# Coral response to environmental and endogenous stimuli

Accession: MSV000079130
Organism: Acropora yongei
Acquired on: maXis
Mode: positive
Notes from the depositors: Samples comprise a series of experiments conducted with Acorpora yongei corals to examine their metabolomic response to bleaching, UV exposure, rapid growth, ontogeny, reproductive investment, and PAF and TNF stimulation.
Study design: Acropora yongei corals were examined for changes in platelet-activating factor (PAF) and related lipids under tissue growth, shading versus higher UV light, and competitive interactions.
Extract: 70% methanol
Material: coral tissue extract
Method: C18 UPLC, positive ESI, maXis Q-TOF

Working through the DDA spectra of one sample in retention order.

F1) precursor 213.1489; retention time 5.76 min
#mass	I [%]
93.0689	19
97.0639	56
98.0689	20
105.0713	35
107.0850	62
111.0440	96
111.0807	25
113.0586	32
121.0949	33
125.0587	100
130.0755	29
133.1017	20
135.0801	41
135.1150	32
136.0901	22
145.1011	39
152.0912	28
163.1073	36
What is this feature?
The ion is C12H21O3+. Estimated probability 0.97.
Annotated peaks: 93.0689 = C7H9+ | 97.0639 = C6H9O+ | 105.0713 = C8H9+ | 107.0850 = C8H11+ | 111.0440 = C6H7O2+ | 111.0807 = C7H11O+ | 113.0586 = C6H9O2+ | 125.0587 = C7H9O2+ (C5H12O lost) | 133.1017 = C10H13+ (C2H8O3 lost) | 135.0801 = C9H11O+ (C3H10O2 lost) | 135.1150 = C10H15+ (C2H6O3 lost) | 145.1011 = C11H13+ (CH8O3 lost)

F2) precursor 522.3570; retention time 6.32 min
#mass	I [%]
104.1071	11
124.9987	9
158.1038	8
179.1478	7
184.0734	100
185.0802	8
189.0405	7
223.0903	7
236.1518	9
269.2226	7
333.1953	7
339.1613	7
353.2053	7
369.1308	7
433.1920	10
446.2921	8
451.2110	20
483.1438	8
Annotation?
The ion is C26H53NO7P+. Likely class: Glycerophospholipids. Estimated probability 0.94.
Annotated peaks: 104.1071 = C5H14NO+ | 124.9987 = C2H6O4P+ | 185.0802 = C9H13O4+ | 353.2053 = C16H34O6P+

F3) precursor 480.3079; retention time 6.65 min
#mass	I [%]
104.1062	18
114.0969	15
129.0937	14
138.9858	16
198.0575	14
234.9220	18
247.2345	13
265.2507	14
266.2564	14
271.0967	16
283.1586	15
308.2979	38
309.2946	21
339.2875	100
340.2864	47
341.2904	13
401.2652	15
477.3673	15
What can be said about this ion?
The ion is C23H47NO7P+. Estimated probability 0.91.
Annotated peaks: 104.1062 = C5H14NO+ | 265.2507 = C18H33O+ | 271.0967 = C9H20O7P+ | 308.2979 = C20H38NO+ | 339.2875 = C21H39O3+ | 340.2864 = C20H38NO3+ | 401.2652 = C18H42O7P+ (C5H5N lost)

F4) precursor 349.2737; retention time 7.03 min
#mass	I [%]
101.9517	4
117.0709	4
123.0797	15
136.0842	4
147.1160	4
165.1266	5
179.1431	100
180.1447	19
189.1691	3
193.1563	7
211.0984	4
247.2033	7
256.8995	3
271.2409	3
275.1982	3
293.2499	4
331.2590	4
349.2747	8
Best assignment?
The ion is C22H37O3+. Estimated probability 0.92.
Annotated peaks: 117.0709 = C9H9+ | 123.0797 = C8H11O+ | 165.1266 = C11H17O+ | 179.1431 = C12H19O+ | 193.1563 = C13H21O+ | 247.2033 = C17H27O+ | 349.2747 = precursor
Possible structures for C22H36O3 [M+H]+ (probability): 12,15-Epoxy-13,14-dimethyleicosa-10,12,14-trienoic acid, CCCCCc1oc(C=CCCCCCCCCC(=O)O)c(C)c1C: 0.13 | 13-(5-pentylfuran-2-yl)tridec-8-enoic acid, CCCCCc1ccc(CCCCC=CCCCCCCC(=O)O)o1: 0.03 | other: 0.84

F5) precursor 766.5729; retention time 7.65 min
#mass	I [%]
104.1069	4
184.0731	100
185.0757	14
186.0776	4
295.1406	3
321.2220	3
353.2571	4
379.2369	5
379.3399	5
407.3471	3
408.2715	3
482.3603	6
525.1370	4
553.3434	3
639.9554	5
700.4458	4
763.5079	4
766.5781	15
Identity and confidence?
The ion is C44H81NO7P+. Estimated probability 0.99.
Annotated peaks: 104.1069 = C5H14NO+ | 184.0731 = C5H15NO4P+ | 379.2369 = C22H36O3P+ | 379.3399 = C28H43+ | 482.3603 = C24H53NO6P+ | 766.5781 = precursor

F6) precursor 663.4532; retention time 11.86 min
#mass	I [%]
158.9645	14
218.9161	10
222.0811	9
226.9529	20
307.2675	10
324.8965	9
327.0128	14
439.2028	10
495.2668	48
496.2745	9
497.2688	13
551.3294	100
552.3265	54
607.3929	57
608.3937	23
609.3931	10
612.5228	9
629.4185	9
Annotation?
The ion is C42H64O4P+. Estimated probability 0.98.
Annotated peaks: 439.2028 = C26H32O4P+ | 495.2668 = C30H40O4P+ | 551.3294 = C34H48O4P+ | 607.3929 = C38H56O4P+ (C4H8 lost) | 629.4185 = C41H58O3P+ (CH6O lost)
Possible structures for C42H63O4P [M+H]+ (probability): Tris(2,4-di-tert-butylphenyl)phosphate, CC(C)(C)c1ccc(OP(=O)(Oc2ccc(C(C)(C)C)cc2C(C)(C)C)Oc2ccc(C(C)(C)C)cc2C(C)(C)C)c(C(C)(C)C)c1: 0.43 | tris(2,6-ditert-butylphenyl) phosphate, CC(C)(C)c1cccc(C(C)(C)C)c1OP(=O)(Oc1c(C(C)(C)C)cccc1C(C)(C)C)Oc1c(C(C)(C)C)cccc1C(C)(C)C: 0.08 | other: 0.49
